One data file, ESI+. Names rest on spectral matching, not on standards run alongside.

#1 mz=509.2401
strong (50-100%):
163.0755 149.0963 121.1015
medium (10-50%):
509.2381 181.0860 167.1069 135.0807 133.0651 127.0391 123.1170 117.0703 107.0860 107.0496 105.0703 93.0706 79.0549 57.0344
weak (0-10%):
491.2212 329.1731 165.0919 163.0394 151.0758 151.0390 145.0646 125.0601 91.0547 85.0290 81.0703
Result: Composition C26H37O10+; not identified further. (p = 0.99). Retention time: 261 s.
Peaks: 509.2381 precursor; 181.0860 C10H13O3+; 167.1069 C10H15O2+; 165.0919 C10H13O2+; 163.0755 C10H11O2+; 163.0394 C9H7O3+; 151.0758 C9H11O2+; 151.0390 C8H7O3+; 149.0963 C10H13O+; 145.0646 C10H9O+; 135.0807 C9H11O+; 133.0651 C9H9O+; 127.0391 C6H7O3+; 125.0601 C7H9O2+; 123.1170 C9H15+; 121.1015 C9H13+; 117.0703 C9H9+; 107.0860 C8H11+; 107.0496 C7H7O+; 105.0703 C8H9+; 93.0706 C7H9+; 91.0547 C7H7+; 85.0290 C4H5O2+; 81.0703 C6H9+; 79.0549 C6H7+; 57.0344 C3H5O+

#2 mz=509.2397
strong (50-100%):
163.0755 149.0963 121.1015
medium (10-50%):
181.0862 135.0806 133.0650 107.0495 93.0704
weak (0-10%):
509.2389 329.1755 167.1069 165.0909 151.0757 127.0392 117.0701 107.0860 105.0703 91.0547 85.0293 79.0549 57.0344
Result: Composition C26H37O10+; not identified further. (p = 0.99). Retention time: 266 s.
Peaks: 509.2389 precursor; 329.1755 C20H25O4+; 181.0862 C10H13O3+; 167.1069 C10H15O2+; 165.0909 C10H13O2+; 163.0755 C10H11O2+; 151.0757 C9H11O2+; 149.0963 C10H13O+; 135.0806 C9H11O+; 133.0650 C9H9O+; 127.0392 C6H7O3+; 121.1015 C9H13+; 117.0701 C9H9+; 107.0860 C8H11+; 107.0495 C7H7O+; 105.0703 C8H9+; 93.0704 C7H9+; 91.0547 C7H7+; 85.0293 C4H5O2+; 79.0549 C6H7+; 57.0344 C3H5O+

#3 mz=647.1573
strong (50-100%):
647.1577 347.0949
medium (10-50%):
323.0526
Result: C28H32O16, [M+Na]+: COc1cc(O)c2c(=O)c(OC3OC(CO)C(O)C(O)C3OC3OC(CO)C(O)C(O)C3O)c(-c3ccc(O)cc3)oc2c1 or an isomer (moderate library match). Class: Phenylpropanoids and polyketides / Flavonoids. Retention time: 269 s.
Peaks: 647.1577 precursor; 347.0949 C12H20NaO10+; 323.0526 C16H12NaO6+

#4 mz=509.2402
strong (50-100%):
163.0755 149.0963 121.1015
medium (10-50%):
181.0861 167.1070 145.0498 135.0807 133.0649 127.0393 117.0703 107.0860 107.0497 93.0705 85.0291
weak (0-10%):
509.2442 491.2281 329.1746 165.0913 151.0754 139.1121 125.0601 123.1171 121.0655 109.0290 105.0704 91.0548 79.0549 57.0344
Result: Composition C26H37O10+; not identified further. (p = 0.99). Retention time: 268 s.
Peaks: 509.2442 precursor; 491.2281 C26H35O9+ (loss of H2O); 329.1746 C20H25O4+; 181.0861 C10H13O3+; 167.1070 C10H15O2+; 165.0913 C10H13O2+; 163.0755 C10H11O2+; 151.0754 C9H11O2+; 149.0963 C10H13O+; 145.0498 C6H9O4+; 139.1121 C9H15O+; 135.0807 C9H11O+; 133.0649 C9H9O+; 127.0393 C6H7O3+; 125.0601 C7H9O2+; 123.1171 C9H15+; 121.1015 C9H13+; 121.0655 C8H9O+; 117.0703 C9H9+; 109.0290 C6H5O2+; 107.0860 C8H11+; 107.0497 C7H7O+; 105.0704 C8H9+; 93.0705 C7H9+; 91.0548 C7H7+; 85.0291 C4H5O2+; 79.0549 C6H7+; 57.0344 C3H5O+

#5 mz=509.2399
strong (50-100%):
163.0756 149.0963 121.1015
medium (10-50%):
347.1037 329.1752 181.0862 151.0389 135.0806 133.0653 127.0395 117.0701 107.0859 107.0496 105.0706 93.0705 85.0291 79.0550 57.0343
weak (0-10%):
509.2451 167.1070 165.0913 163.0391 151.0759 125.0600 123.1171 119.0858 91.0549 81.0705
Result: Composition C26H37O10+; not identified further. (p = 0.99). Retention time: 263 s.
Peaks: 509.2451 precursor; 329.1752 C20H25O4+; 181.0862 C10H13O3+; 167.1070 C10H15O2+; 165.0913 C10H13O2+; 163.0756 C10H11O2+; 163.0391 C9H7O3+; 151.0759 C9H11O2+; 151.0389 C8H7O3+; 149.0963 C10H13O+; 135.0806 C9H11O+; 133.0653 C9H9O+; 127.0395 C6H7O3+; 125.0600 C7H9O2+; 123.1171 C9H15+; 121.1015 C9H13+; 119.0858 C9H11+; 117.0701 C9H9+; 107.0859 C8H11+; 107.0496 C7H7O+; 105.0706 C8H9+; 93.0705 C7H9+; 91.0549 C7H7+; 85.0291 C4H5O2+; 81.0705 C6H9+; 79.0550 C6H7+; 57.0343 C3H5O+

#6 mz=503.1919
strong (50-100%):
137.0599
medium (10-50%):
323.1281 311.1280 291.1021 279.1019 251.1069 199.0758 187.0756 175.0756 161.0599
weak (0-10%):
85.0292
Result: Composition C26H31O10+; not identified further. (p = 1.00). Retention time: 264 s.
Peaks: 323.1281 C20H19O4+; 311.1280 C19H19O4+; 291.1021 C19H15O3+; 279.1019 C18H15O3+; 251.1069 C17H15O2+; 199.0758 C13H11O2+; 187.0756 C12H11O2+; 175.0756 C11H11O2+; 161.0599 C10H9O2+; 137.0599 C8H9O2+; 85.0292 C4H5O2+

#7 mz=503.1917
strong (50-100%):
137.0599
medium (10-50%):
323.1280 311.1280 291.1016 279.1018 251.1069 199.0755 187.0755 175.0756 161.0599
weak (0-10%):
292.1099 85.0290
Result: Composition C26H31O10+; not identified further. (p = 1.00). Retention time: 263 s.
Peaks: 323.1280 C20H19O4+; 311.1280 C19H19O4+; 291.1016 C19H15O3+; 279.1018 C18H15O3+; 251.1069 C17H15O2+; 199.0755 C13H11O2+; 187.0755 C12H11O2+; 175.0756 C11H11O2+; 161.0599 C10H9O2+; 137.0599 C8H9O2+; 85.0290 C4H5O2+

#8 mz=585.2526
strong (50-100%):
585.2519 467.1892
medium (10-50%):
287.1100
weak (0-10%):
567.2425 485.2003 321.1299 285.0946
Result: Ion C26H42NaO13+, likely [M+Na]+ of C26H42O13; structure open. Likely class: Prenol lipids. (p = 0.97). Retention time: 259 s.
Peaks: 585.2519 precursor; 567.2425 C26H40NaO12+ (loss of H2O); 467.1892 C21H32NaO10+; 321.1299 C15H22NaO6+; 287.1100 C11H20NaO7+; 285.0946 C11H18NaO7+

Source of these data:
Sample origin: Penstemon hirsutus
Acquired on: Orbitrap Fusion
Setting: botanical garden, adult live plants
Material: flower
Dataset: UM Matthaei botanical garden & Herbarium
Keywords: Plant peptides
MassIVE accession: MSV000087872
